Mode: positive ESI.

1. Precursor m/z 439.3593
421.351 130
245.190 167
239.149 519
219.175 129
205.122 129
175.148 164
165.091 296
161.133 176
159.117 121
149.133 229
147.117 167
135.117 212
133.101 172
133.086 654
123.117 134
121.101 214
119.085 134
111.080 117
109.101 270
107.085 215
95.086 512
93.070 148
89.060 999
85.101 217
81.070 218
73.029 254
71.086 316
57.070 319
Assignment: Composition C30H47O2+; not identified further. (p = 0.96). Eluted at 5.5 min.
Peak formulas, by exact mass: 57.070 C4H9+ | 71.086 C5H11+ | 73.029 C3H5O2+ | 81.070 C6H9+ | 85.101 C6H13+ | 93.070 C7H9+ | 95.086 C7H11+ | 107.085 C8H11+ | 109.101 C8H13+ | 111.080 C7H11O+ | 119.085 C9H11+ | 123.117 C9H15+ | 133.101 C10H13+ | 135.117 C10H15+ | 147.117 C11H15+ | 149.133 C11H17+ | 159.117 C12H15+ | 161.133 C12H17+ | 165.091 C10H13O2+ | 175.148 C13H19+ | 205.122 C13H17O2+ | 219.175 C15H23O+ | 245.190 C17H25O+ loss of C13H22O

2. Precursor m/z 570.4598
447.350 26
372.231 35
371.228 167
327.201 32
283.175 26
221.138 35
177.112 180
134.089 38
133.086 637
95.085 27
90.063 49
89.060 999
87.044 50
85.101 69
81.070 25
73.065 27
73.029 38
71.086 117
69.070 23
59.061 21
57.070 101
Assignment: Ion C29H64NO9+, likely [M+NH4]+ of C29H60O9; structure open. Class: Organooxygen compounds. (p = 0.94). Eluted at 5.5 min.
Chance of each structure for C29H60O9 [M+NH4]+: CCCCCCCCCCCC(C)OCCOCCOCCOCCOCCOCCOCCOCCO 26% | CCCCCCCCCCCCCOCCOCCOCCOCCOCCOCCOCCOCCO 14% | CCCCCCCCCCC(CC)OCCOCCOCCOCCOCCOCCOCCOCCO (in silico) 4% | CCCCCCC(CCCCCC)OCCOCCOCCOCCOCCOCCOCCOCCO (in silico) 3% | none of these 53%
Peak formulas, by exact mass: 57.070 C4H9+ | 71.086 C5H11+ | 85.101 C6H13+ | 87.044 C4H7O2+ | 89.060 C4H9O2+ | 133.086 C6H13O3+ | 177.112 C8H17O4+ | 371.228 C16H35O9+ loss of C13H29N

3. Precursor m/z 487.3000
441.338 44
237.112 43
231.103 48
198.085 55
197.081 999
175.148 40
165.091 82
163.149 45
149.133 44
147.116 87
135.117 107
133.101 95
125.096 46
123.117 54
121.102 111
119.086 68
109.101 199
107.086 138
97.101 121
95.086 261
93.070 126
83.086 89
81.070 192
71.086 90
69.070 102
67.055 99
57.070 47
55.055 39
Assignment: Composition C29H43O6+; not identified further. (p = 0.92). Eluted at 5.6 min.
Peak formulas, by exact mass: 57.070 C4H9+ | 67.055 C5H7+ | 69.070 C5H9+ | 71.086 C5H11+ | 81.070 C6H9+ | 83.086 C6H11+ | 93.070 C7H9+ | 95.086 C7H11+ | 97.101 C7H13+ | 107.086 C8H11+ | 109.101 C8H13+ | 119.086 C9H11+ | 123.117 C9H15+ | 125.096 C8H13O+ | 133.101 C10H13+ | 135.117 C10H15+ | 147.116 C11H15+ | 149.133 C11H17+ | 163.149 C12H19+ | 165.091 C10H13O2+ | 197.081 C10H13O4+ | 231.103 C14H15O3+ | 237.112 C13H17O4+

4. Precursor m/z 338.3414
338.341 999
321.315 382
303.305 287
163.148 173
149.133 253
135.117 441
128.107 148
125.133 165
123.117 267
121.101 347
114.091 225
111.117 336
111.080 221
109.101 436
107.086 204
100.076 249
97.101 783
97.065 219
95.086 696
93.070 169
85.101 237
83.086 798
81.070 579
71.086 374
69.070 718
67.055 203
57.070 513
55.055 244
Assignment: Composition C22H44NO+; not identified further. Class: Fatty Acyls. (p = 1.00). Eluted at 5.6 min.
Peak formulas, by exact mass: 55.055 C4H7+ | 57.070 C4H9+ | 67.055 C5H7+ | 69.070 C5H9+ | 71.086 C5H11+ | 81.070 C6H9+ | 83.086 C6H11+ | 85.101 C6H13+ | 93.070 C7H9+ | 95.086 C7H11+ | 97.065 C6H9O+ | 97.101 C7H13+ | 100.076 C5H10NO+ | 107.086 C8H11+ | 109.101 C8H13+ | 111.080 C7H11O+ | 111.117 C8H15+ | 114.091 C6H12NO+ | 123.117 C9H15+ | 125.133 C9H17+ | 128.107 C7H14NO+ | 135.117 C10H15+ | 149.133 C11H17+ loss of C11H27NO | 163.148 C12H19+ loss of C10H25NO | 303.305 C22H39+ loss of H2O + NH3 | 321.315 C22H41O+ loss of NH3 | 338.341 C22H44NO+ (precursor)

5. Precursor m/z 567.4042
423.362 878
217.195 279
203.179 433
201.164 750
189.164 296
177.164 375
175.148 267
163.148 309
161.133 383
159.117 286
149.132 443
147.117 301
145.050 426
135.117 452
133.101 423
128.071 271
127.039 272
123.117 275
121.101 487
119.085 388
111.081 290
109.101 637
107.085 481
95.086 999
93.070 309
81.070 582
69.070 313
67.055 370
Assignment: Composition C36H55O5+; not identified further. Class: Prenol lipids. (p = 0.97). Eluted at 5.6 min.
Peak formulas, by exact mass: 67.055 C5H7+ | 69.070 C5H9+ | 81.070 C6H9+ | 93.070 C7H9+ | 95.086 C7H11+ | 107.085 C8H11+ | 109.101 C8H13+ | 111.081 C7H11O+ | 119.085 C9H11+ | 123.117 C9H15+ | 127.039 C6H7O3+ | 133.101 C10H13+ | 135.117 C10H15+ | 145.050 C6H9O4+ | 147.117 C11H15+ | 149.132 C11H17+ | 159.117 C12H15+ | 161.133 C12H17+ | 163.148 C12H19+ | 175.148 C13H19+ | 177.164 C13H21+ | 189.164 C14H21+ | 201.164 C15H21+ | 203.179 C15H23+ | 217.195 C16H25+ | 423.362 C30H47O+ loss of C6H8O4

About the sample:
Organism or sample type: Mus musculus
Instrument: Q Exactive
Preparation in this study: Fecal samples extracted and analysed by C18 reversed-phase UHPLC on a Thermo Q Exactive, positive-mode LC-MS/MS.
This injection: method: C18 RP UHPLC, Q Exactive, positive mode; latitude and longitude as deposited: 42.06 N, 87.67 W; treatment: control (no sleep disruption); medium: regular chow diet; time: before sleep disruption; strain: C57BL/6N; material: feces
Study: ONR MouseStudy
